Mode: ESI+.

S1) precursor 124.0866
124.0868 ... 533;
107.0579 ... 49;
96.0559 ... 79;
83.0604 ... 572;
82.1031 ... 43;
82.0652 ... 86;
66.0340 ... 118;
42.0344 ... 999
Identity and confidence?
Ion formula C6H10N3+; adduct and structure open. Elutes at 4904 s.
Fragment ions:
m/z 124.0868 precursor
m/z 96.0559 C4H6N3+ loss of C2H4
m/z 83.0604 C4H7N2+ loss of C2H3N
m/z 82.0652 C5H8N+ loss of CH2N2
m/z 66.0340 C4H4N+ loss of C2H6N2
m/z 42.0344 C2H4N+ loss of C4H6N2

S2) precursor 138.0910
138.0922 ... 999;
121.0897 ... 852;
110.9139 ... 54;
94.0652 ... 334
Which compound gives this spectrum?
Likely formula C8H11NO ([M+H]+, ion C8H12NO+). Elutes at 4913 s.
Candidates, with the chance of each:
C=C1C=C[N+]2([O-])CCCC12 as [M+H]+ (in silico): 0.07
2-ethyl-1-hydroxy-6-methylpyridin-1-ium, CCc1cccc(C)[n+]1O as [M]+: 0.05
6-methyl-7-nitrosohepta-1,2,3-triene, C=C=C=CCC(C)CN=O as [M+H]+: 0.04
something else: 0.84
Fragment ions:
m/z 138.0922 precursor
m/z 121.0897 C8H11N+•
m/z 94.0652 C6H8N+ loss of C2H4O

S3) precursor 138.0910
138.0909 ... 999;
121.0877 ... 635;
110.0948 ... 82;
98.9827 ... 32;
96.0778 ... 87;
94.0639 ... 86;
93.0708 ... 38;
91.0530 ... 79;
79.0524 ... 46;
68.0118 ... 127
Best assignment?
Ion formula C8H12NO+; adduct and structure open. Elutes at 4914 s.
Candidates, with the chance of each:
2,4,6-Trimethylpyridine 1-oxide, Cc1cc(C)[n+]([O-])c(C)c1 as [M+H]+: 0.11
1-hydroxy-3,4,5-trimethylpyridin-1-ium, Cc1c[n+](O)cc(C)c1C as [M]+: 0.10
1-hydroxy-2,3,6-trimethylpyridin-1-ium, Cc1ccc(C)[n+](O)c1C as [M]+: 0.09
1-hydroxy-2,3,4-trimethylpyridin-1-ium, Cc1cc[n+](O)c(C)c1C as [M]+: 0.05
something else: 0.65
Fragment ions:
m/z 138.0909 precursor
m/z 121.0877 C8H11N+•
m/z 94.0639 C6H8N+ loss of C2H4O
m/z 93.0708 C7H9+ loss of CH3NO
m/z 91.0530 C7H7+ loss of CH5NO
m/z 68.0118 C3H2NO+ loss of C5H10

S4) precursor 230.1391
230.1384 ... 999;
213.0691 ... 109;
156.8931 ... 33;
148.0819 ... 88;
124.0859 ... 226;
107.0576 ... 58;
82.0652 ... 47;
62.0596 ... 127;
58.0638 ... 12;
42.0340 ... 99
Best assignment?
Ion formula C12H16N5+; adduct and structure open. Likely class: Diazines. Elutes at 4930 s.
Fragment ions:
m/z 230.1384 precursor
m/z 124.0859 C6H10N3+ loss of C6H6N2
m/z 82.0652 C5H8N+ loss of C7H8N4
m/z 42.0340 C2H4N+ loss of C10H12N4

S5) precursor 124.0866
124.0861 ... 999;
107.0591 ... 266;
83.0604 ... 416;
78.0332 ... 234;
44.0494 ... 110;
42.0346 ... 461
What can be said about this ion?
Ion formula C6H10N3+; adduct and structure open. Elutes at 4935 s.
Fragment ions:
m/z 124.0861 precursor
m/z 107.0591 C6H7N2+ loss of NH3
m/z 83.0604 C4H7N2+ loss of C2H3N
m/z 78.0332 C5H4N+ loss of CH6N2
m/z 44.0494 C2H6N+ loss of C4H4N2
m/z 42.0346 C2H4N+ loss of C4H6N2

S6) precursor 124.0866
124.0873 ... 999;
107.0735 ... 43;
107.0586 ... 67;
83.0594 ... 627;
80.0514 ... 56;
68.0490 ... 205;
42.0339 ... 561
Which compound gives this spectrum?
Ion formula C6H10N3+; adduct and structure open. Elutes at 4937 s.
Fragment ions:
m/z 124.0873 precursor
m/z 83.0594 C4H7N2+ loss of C2H3N
m/z 68.0490 C4H6N+ loss of C2H4N2
m/z 42.0339 C2H4N+ loss of C4H6N2

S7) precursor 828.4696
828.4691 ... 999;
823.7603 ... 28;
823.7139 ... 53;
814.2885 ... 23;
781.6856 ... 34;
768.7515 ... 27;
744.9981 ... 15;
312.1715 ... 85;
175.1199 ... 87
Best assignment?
No confident match or formula. Elutes at 4955 s.

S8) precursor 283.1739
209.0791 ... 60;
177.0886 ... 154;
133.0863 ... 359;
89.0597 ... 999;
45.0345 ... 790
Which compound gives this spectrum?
[M+H]+ of C12H26O7: Hexaethylene glycol, OCCOCCOCCOCCOCCOCCO. Likely class: Organooxygen compounds. Elutes at 4956 s.
Candidates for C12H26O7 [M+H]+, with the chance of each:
Hexaethylene glycol, OCCOCCOCCOCCOCCOCCO: 0.96
something else: 0.04
Fragment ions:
m/z 133.0863 C6H13O3+ (piece *CCOCCOCCO)
m/z 89.0597 C4H9O2+ (piece *CCOCCO)
m/z 45.0345 C2H5O+

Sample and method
Sample origin: Homo sapiens
Acquired on: 6545 Q-TOF LC/MS
Study: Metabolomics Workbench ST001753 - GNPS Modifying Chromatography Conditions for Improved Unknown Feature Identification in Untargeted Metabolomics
